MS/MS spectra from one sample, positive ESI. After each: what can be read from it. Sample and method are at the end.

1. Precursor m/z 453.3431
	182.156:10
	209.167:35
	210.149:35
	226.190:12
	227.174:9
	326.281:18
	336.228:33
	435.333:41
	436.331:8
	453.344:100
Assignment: Composition C24H45N4O4+; not identified further. Likely class: Lactams. RT 198 s.
Fragment ions: 210.149 = C12H20NO2+; 226.190 = C12H24N3O+; 227.174 = C12H23N2O2+; 326.281 = C18H36N3O2+; 336.228 = C18H30N3O3+; 435.333 = C24H43N4O3+ loss of H2O; 453.344 = C24H45N4O4+ precursor

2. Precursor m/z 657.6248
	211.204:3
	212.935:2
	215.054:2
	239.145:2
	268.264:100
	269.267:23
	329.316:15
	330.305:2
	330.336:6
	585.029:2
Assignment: Composition C38H81N4O4+; not identified further. This ion alone may not settle the call. RT 360 s.
Fragment ions: 268.264 = C17H34NO+; 329.316 = C19H41N2O2+; 330.336 = C20H44NO2+

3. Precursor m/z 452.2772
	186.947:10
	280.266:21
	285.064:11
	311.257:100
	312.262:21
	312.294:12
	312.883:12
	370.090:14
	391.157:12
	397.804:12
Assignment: Lipid: LPE 16:1 (C21H42NO7P, [M+H]+). The chain is known only by its carbons and double bonds. RT 365 s.
Fragment ions: 311.257 = C19H35O3+

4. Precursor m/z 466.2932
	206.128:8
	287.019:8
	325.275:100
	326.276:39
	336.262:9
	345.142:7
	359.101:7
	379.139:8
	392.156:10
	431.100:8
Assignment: lysophosphatidylethanolamine; LPE 17:1; C22H44NO7P; [M+H]+. Double-bond position and branching are not determined. RT 378 s.
Fragment ions: 325.275 = C20H37O3+

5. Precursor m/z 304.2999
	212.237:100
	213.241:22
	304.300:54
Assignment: Composition C21H38N+; not identified further. Likely class: Benzene and substituted derivatives. RT 388 s.
Fragment ions: 212.237 = C14H30N+ loss of C7H8; 304.300 = C21H38N+ precursor

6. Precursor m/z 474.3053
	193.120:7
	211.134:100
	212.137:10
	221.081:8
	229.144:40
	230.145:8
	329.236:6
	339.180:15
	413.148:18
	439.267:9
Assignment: Ion C24H44NO8+, likely [M+NH4]+ of C24H40O8; structure open. RT 410 s.
Fragment ions: 211.134 = C12H19O3+; 221.081 = C12H13O4+; 229.144 = C12H21O4+; 439.267 = C24H39O7+ loss of H2O + NH3

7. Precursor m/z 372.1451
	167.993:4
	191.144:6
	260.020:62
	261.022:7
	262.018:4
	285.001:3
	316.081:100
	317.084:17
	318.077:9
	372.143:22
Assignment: Ion C21H26NOS2+, likely [M+H]+ of C21H25NOS2; structure open. RT 514 s.
Fragment ions: 167.993 = C7H6NS2+; 260.020 = C13H10NOS2+; 316.081 = C17H18NOS2+ loss of C4H8; 372.143 = C21H26NOS2+ precursor
Structure candidates for C21H25NOS2 [M+H]+, most likely first: CC(C)(C)c1cc(Sc2nc3ccccc3s2)cc(C(C)(C)C)c1O (in silico) 19%; CC(C)(C)c1cc(Sc2nc3ccccc3s2)c(O)c(C(C)(C)C)c1 (in silico) 4%; something else 77%

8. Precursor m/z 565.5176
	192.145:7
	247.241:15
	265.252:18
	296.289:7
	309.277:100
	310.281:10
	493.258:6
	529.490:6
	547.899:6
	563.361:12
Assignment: Composition C36H69O4+; not identified further. Likely class: Fatty Acyls. RT 515 s.
Fragment ions: 265.252 = C18H33O+; 309.277 = C20H37O2+

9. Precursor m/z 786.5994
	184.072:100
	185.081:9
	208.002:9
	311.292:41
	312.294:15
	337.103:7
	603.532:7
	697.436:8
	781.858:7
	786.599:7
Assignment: [M+H]+ of PC 36:2, C44H84NO8P (rule-based lipid annotation). Only the total of carbons and double bonds is known. RT 538 s.
Fragment ions: 184.072 = C5H15NO4P+; 185.081 = C9H13O4+; 337.103 = C13H22O8P+; 603.532 = C39H71O4+; 786.599 = C44H85NO8P+ precursor

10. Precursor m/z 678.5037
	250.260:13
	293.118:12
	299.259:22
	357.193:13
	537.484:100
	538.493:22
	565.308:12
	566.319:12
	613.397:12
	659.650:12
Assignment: phosphatidylethanolamine; PE 31:0; C36H72NO8P; [M+H]+. Sum composition; the individual chains are not resolved. RT 538 s.
Fragment ions: 299.259 = C21H33N+•

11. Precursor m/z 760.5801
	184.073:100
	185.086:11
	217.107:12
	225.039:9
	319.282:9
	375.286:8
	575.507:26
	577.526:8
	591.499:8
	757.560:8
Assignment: [M+H]+ of PC 34:1, C42H82NO8P (rule-based lipid annotation). RT 538 s.
Fragment ions: 184.073 = C5H15NO4P+; 217.107 = C10H17O5+; 575.507 = C40H65NO+•; 591.499 = C37H67O5+

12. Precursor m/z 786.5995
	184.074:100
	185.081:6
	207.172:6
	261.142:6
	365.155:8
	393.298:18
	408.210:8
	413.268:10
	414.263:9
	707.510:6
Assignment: PC 36:2, C44H84NO8P, [M+H]+; phosphatidylcholine by its class-specific fragments. RT 563 s.
Fragment ions: 184.074 = C5H15NO4P+; 185.081 = C9H13O4+; 393.298 = C24H41O4+; 413.268 = C26H37O4+; 414.263 = C25H36NO4+

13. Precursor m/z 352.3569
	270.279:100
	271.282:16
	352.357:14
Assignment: Ion C23H46NO+, likely [M+H]+ of C23H45NO; structure open. RT 565 s.
Fragment ions: 270.279 = C17H36NO+ loss of C6H10; 352.357 = C23H46NO+ precursor
Structure candidates for C23H45NO [M+H]+, most likely first: N-cyclohexylheptadecanamide, CCCCCCCCCCCCCCCCC(=O)NC1CCCCC1 25%; CCCCCCCCCCCCCCCC(=O)N(C)C1CCCCC1 (in silico) 4%; something else 71%

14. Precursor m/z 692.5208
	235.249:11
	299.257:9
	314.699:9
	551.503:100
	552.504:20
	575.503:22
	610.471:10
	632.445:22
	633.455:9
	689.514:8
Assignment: PE 32:0, C37H74NO8P, [M+H]+; phosphatidylethanolamine by its class-specific fragments. Sum composition; the individual chains are not resolved. RT 572 s.
Fragment ions: 299.257 = C18H35O3+; 551.503 = C35H67O4+

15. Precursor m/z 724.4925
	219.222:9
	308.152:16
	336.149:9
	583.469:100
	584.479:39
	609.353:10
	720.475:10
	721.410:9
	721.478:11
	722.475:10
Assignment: Lipid: PE 35:5 (C40H70NO8P, [M+H]+). RT 585 s.
Fragment ions: 584.479 = C34H67NO4P+; 609.353 = C33H54O8P+

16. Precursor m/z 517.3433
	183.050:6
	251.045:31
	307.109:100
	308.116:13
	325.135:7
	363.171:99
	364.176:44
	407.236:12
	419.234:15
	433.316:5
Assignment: Ion C31H50O4P+, likely [M+H]+ of C31H49O4P; structure open. Likely class: Organic phosphoric acids and derivatives. RT 591 s.
Fragment ions: 307.109 = C16H20O4P+; 363.171 = C20H28O4P+; 407.236 = C23H36O4P+; 419.234 = C24H36O4P+ loss of C7H14
Structure candidates for C31H49O4P [M+H]+, most likely first: CC(C)OP(=O)(Oc1ccc(C(C)(C)C)cc1C(C)(C)C)Oc1ccc(C(C)(C)C)cc1C(C)(C)C (in silico) 14%; CCCOP(=O)(Oc1ccc(C(C)(C)C)cc1C(C)(C)C)Oc1ccc(C(C)(C)C)cc1C(C)(C)C (in silico) 6%; something else 80%

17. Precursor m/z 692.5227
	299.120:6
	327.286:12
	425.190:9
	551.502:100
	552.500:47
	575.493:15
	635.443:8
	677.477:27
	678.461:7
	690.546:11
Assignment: [M+H]+ of PE 32:0, C37H74NO8P (rule-based lipid annotation). RT 608 s.
Fragment ions: 551.502 = C35H67O4+; 552.500 = C34H66NO4+

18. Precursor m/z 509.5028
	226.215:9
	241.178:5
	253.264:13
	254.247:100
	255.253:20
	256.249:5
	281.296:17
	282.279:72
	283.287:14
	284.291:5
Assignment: Ion C32H65N2O2+, likely [M+H]+ of C32H64N2O2; structure open. Likely class: Fatty Acyls. RT 637 s.
Fragment ions: 253.264 = C16H33N2+; 254.247 = C16H32NO+; 281.296 = C18H37N2+; 282.279 = C18H36NO+
Structure candidates for C32H64N2O2 [M+H]+, most likely first: N-[2-(tetradecanoylamino)ethyl]hexadecanamide, CCCCCCCCCCCCCCCC(=O)NCCNC(=O)CCCCCCCCCCCCC 50%; something else 50%

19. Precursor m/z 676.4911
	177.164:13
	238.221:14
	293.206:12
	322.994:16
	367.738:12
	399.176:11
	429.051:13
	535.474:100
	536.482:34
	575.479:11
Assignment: PE 31:1, C36H70NO8P, [M+H]+; phosphatidylethanolamine by its class-specific fragments. Sum composition; the individual chains are not resolved. RT 726 s.
Fragment ions: 177.164 = C13H21+; 535.474 = C34H63O4+; 536.482 = C30H67NO4P+; 575.479 = C33H68O5P+

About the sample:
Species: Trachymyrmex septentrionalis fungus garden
Instrument: maXis
Method: C18 reversed phase, ESI, maXis Q-TOF
Material: fungus garden
Extract: dichloromethane/methanol
Title: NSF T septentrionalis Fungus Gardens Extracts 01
